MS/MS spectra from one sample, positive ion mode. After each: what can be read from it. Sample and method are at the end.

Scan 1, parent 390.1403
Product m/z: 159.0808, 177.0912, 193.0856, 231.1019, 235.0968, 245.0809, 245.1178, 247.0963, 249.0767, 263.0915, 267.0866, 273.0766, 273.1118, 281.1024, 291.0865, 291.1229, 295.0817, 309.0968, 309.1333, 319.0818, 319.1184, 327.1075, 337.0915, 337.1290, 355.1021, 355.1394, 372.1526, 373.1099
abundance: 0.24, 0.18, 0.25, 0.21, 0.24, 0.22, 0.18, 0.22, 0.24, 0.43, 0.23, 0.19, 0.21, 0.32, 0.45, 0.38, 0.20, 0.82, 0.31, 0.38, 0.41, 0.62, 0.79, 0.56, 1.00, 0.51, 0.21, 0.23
ann: C11H11O+, C11H13O2+, C11H13O3+, C14H15O3+, C13H15O4+, C14H13O4+, C15H17O3+, C14H15O4+, C13H13O5+, C14H15O5+, C13H15O6+, C15H13O5+, -, C14H17O6+, C15H15O6+ (CH9NO4 lost), -, C14H15O7+ (C2H9NO3 lost), C15H17O7+ (CH7NO3 lost), -, C16H15O7+ (H9NO3 lost), -, C15H19O8+ (CH5NO2 lost), C16H17O8+ (2 H2O + NH3 lost), -, C16H19O9+ (H2O + NH3 lost), -, -, -
ID: Ion C16H24NO10+, likely [M+NH4]+ of C16H20O10; structure open. Retention 3.1 min.

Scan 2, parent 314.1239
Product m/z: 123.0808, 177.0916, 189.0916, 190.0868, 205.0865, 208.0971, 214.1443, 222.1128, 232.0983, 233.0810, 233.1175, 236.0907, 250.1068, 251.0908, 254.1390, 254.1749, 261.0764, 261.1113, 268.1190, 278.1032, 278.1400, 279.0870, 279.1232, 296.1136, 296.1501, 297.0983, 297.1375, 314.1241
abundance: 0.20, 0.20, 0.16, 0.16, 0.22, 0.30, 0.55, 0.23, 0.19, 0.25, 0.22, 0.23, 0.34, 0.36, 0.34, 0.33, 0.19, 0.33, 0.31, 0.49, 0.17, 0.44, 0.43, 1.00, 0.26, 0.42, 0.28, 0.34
ann: -, C11H13O2+, C12H13O2+, C11H12NO2+, C12H13O3+, C11H14NO3+, C11H20NO3+ (C3O4 lost), C12H16NO3+ (C2H4O4 lost), -, C13H13O4+ (CH7NO3 lost), -, -, C13H16NO4+ (CH2O2 + H2O lost), C13H15O5+ (CH5NO2 lost), -, -, C14H13O5+ (2 H2O + NH3 lost), -, C13H18NO5+ (CH2O2 lost), C14H16NO5+ (2 H2O lost), -, C14H15O6+ (H2O + NH3 lost), -, C14H18NO6+ (H2O lost), -, -, -, precursor
ID: The ion is C14H20NO7+. Retention 3.1 min.

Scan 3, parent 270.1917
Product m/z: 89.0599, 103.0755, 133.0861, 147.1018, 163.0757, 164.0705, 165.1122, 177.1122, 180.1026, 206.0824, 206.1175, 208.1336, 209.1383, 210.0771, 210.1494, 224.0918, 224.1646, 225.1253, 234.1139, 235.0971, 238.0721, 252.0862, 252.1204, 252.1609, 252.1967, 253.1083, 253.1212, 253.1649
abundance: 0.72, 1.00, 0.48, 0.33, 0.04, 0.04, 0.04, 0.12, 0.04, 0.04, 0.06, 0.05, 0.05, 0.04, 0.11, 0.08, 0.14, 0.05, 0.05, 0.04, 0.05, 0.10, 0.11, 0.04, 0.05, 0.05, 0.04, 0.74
ann: C4H9O2+, C5H11O2+ (*CCOCCOC), C6H13O3+, C7H15O3+ (*CCOCCOCCOC), -, -, -, C8H17O4+ (C3H11NO2 lost), -, -, -, -, C9H21O5+ (C2H7NO lost), -, -, -, -, -, -, -, -, -, -, -, -, -, -, C11H25O6+ (NH3 lost)
ID: 2,5,8,11,14-Pentaoxahexadecan-16-ol, COCCOCCOCCOCCOCCO; C11H24O6, [M+NH4]+. No standard was run. Likely class: Organooxygen compounds. Retention 3.3 min.
Ranked candidates for C11H24O6 [M+NH4]+: 2,5,8,11,14-Pentaoxahexadecan-16-ol, COCCOCCOCCOCCOCCO (91%); not listed (9%)

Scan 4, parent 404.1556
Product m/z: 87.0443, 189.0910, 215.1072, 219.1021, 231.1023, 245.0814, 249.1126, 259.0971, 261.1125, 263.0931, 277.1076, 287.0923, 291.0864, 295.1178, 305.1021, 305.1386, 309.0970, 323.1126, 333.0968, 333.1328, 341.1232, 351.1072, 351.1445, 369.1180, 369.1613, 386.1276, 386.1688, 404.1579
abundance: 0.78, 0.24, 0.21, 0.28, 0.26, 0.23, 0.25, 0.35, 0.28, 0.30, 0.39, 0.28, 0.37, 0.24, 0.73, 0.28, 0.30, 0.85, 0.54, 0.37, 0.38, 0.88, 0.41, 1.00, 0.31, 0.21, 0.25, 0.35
ann: C4H7O2+, C12H13O2+, C14H15O2+, C13H15O3+, C14H15O3+, C14H13O4+, C14H17O4+, C15H15O4+, C15H17O4+, -, C15H17O5+, C16H15O5+, C15H15O6+, C15H19O6+, C16H17O6+ (CH9NO4 lost), -, C15H17O7+ (C2H9NO3 lost), C16H19O7+ (CH7NO3 lost), C17H17O7+ (H9NO3 lost), -, C16H21O8+ (CH5NO2 lost), C17H19O8+ (2 H2O + NH3 lost), -, C17H21O9+ (H2O + NH3 lost), -, -, -, precursor
ID: Ion C17H26NO10+, likely [M+NH4]+ of C17H22O10; structure open. Retention 3.5 min.

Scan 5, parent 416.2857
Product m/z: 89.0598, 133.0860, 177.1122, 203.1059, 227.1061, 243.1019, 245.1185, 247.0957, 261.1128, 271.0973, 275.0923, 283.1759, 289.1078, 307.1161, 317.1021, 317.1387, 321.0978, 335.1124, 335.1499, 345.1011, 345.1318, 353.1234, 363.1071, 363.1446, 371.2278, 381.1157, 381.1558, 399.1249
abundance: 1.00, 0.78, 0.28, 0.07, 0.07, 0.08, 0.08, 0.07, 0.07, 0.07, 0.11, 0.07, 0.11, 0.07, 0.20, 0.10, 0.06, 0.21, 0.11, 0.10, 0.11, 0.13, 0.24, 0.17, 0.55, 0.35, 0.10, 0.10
ann: C4H9O2+, C6H13O3+, C8H17O4+, C13H15O2+, -, -, -, -, -, -, -, C12H27O7+, -, -, -, -, -, -, -, -, -, -, -, -, C16H35O9+ (C2H7N lost), -, -, -
ID: Ion C18H42NO9+, likely [M+NH4]+ of C18H38O9; structure open. Likely class: Organooxygen compounds. Retention 3.6 min.

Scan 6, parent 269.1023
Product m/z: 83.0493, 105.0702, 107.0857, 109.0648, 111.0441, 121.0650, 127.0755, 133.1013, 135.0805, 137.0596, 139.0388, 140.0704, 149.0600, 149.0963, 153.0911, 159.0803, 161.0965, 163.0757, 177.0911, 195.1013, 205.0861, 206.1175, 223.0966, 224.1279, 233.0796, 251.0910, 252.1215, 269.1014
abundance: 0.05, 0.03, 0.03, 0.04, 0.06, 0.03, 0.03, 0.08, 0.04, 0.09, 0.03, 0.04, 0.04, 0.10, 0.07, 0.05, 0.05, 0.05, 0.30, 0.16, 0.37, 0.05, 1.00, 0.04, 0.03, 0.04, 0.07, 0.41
ann: C5H7O+, -, -, C7H9O+, C6H7O2+, -, -, C10H13+, C9H11O+, C8H9O2+, -, -, C9H9O2+, C10H13O+, C9H13O2+, C11H11O+, C11H13O+, C10H11O2+, C11H13O2+ (C2H4O4 lost), C11H15O3+ (C2H2O3 lost), C12H13O3+ (CH2O2 + H2O lost), -, C12H15O4+ (CH2O2 lost), -, -, C13H15O5+ (H2O lost), -, precursor
ID: Ion C13H17O6+, likely [M+H]+ of C13H16O6; structure open. Retention 3.6 min.

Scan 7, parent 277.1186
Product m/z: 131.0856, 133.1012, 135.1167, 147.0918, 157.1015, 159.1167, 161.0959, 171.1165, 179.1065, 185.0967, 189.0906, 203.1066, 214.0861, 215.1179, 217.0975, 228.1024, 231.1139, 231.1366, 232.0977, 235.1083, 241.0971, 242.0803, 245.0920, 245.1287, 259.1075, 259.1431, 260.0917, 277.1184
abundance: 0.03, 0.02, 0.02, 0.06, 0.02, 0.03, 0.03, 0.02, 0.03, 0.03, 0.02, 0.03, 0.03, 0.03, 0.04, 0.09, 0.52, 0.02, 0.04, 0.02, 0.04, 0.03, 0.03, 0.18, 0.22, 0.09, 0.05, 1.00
ann: C10H11+, C10H13+, C10H15+, C9H11N2+, C12H13+, C12H15+, C11H13O+, C13H15+, C11H15O2+ (C3H2N2O2 lost), C13H13O+ (CH4N2O3 lost), C12H13O2+ (C2H4N2O2 lost), C13H15O2+ (CH2N2O2 lost), C13H12NO2+ (CH5NO2 lost), C13H15N2O+ (CH2O3 lost), C12H13N2O2+ (C2H4O2 lost), -, C13H15N2O2+ (CH2O2 lost), -, C13H14NO3+ (CH3NO lost), C12H15N2O3+ (C2H2O lost), C14H13N2O2+ (2 H2O lost), -, C13H13N2O3+ (CH4O lost), -, C14H15N2O3+ (H2O lost), -, C14H14NO4+ (NH3 lost), precursor
ID: The ion is C14H17N2O4+. Retention 3.6 min.

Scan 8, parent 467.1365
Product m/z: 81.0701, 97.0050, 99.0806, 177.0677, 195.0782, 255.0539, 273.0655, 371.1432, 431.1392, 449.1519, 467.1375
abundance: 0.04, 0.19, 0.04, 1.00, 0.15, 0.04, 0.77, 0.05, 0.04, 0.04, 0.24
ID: Unassigned. Retention 3.7 min.

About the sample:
Source given for the study: environmental samples
Acquired on: Q Exactive
Study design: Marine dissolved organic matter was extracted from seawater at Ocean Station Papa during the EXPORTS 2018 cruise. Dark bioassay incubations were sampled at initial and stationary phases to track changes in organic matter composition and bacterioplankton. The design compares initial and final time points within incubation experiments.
Run details: extract: PPL solid-phase extraction, methanol eluate; material: seawater dissolved organic matter extract; time: initial; setting: dark incubation experiment
Dataset: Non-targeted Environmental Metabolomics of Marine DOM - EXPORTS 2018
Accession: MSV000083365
